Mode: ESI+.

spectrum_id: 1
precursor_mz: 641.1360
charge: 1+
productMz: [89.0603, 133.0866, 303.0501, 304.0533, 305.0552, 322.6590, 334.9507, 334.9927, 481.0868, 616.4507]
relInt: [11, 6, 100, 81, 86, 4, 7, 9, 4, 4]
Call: Ion formula C27H29O18+; adduct and structure open. Confidence 0.95. RT = 351 s.
Fragment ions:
  89.0603 C4H9O2+
  133.0866 C6H13O3+
  303.0501 C15H11O7+

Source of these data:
Species: Althaea officinalis
Acquired on: Orbitrap Fusion
Run details: setting: botanical garden, adult live plants; material: leaf
Dataset: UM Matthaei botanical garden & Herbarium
